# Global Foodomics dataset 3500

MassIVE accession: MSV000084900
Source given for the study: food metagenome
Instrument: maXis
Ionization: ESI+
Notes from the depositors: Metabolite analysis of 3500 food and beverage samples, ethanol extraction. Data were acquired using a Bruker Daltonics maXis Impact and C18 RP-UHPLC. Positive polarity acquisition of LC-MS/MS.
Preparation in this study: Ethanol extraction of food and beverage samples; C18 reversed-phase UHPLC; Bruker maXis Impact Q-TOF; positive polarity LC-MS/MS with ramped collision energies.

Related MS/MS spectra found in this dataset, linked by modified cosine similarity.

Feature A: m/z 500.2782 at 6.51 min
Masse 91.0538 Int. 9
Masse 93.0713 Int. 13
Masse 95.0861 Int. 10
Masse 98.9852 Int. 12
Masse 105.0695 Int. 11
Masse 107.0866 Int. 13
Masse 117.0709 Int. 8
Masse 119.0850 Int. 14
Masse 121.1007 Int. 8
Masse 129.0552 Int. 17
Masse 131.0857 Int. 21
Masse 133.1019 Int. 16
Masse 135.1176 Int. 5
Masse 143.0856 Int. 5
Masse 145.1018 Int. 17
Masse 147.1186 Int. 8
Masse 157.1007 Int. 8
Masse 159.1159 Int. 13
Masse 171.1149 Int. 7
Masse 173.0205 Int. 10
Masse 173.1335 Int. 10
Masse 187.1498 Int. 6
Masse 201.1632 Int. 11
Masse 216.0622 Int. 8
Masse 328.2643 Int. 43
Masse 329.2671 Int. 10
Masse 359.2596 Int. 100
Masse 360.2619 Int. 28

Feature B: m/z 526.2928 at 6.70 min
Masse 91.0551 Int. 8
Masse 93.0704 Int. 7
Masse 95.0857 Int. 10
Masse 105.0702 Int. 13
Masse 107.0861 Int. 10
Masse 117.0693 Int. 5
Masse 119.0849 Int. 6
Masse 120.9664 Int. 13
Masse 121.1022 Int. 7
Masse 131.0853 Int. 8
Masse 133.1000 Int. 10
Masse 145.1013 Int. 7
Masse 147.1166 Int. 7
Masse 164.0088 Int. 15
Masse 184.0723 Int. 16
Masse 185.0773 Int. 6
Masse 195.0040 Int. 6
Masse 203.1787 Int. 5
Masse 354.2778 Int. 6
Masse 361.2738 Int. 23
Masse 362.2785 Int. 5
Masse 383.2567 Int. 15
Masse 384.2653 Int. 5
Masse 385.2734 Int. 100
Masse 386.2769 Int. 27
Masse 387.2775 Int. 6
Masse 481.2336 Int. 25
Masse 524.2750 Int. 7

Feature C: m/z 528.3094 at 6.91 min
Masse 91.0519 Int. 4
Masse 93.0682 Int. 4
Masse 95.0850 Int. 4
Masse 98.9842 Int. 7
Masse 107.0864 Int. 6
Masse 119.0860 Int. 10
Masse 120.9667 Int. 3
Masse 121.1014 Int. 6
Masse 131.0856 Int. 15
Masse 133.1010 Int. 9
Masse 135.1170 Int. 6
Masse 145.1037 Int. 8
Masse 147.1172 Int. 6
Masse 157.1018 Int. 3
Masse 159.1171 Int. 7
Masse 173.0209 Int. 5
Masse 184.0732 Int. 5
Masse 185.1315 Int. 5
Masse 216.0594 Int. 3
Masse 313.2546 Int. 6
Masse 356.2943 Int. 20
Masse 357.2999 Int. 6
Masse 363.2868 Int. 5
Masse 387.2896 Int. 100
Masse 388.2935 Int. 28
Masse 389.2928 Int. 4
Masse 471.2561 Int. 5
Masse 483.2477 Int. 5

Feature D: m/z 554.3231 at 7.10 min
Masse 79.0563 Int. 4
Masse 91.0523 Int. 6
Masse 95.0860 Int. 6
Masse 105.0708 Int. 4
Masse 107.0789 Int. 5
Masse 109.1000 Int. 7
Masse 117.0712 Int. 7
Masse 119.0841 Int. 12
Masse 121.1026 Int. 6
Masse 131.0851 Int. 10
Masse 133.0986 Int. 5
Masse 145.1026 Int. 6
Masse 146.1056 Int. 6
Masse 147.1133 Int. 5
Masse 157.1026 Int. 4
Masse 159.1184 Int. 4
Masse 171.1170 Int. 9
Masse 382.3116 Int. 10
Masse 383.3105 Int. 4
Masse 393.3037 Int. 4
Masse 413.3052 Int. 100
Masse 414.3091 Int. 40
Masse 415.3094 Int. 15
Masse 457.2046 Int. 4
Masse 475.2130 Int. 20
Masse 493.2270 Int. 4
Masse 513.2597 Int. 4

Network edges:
C vs A: delta m/z 28.0313, +C2H4
C vs B: delta m/z 2.0166, +H2
D vs C: delta m/z 26.0136, +C2H2

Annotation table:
A: Level 3: LPE 20:5 | C25H42NO7P | [M+H]+.
C: Ion formula C27H47NO7P+; adduct and structure open. Likely class: Glycerophospholipids.
B: Ion formula C27H45NO7P+; adduct and structure open. Likely class: Glycerophospholipids.
D: Level 3: LPE 24:6 | C29H48NO7P | [M+H]+.
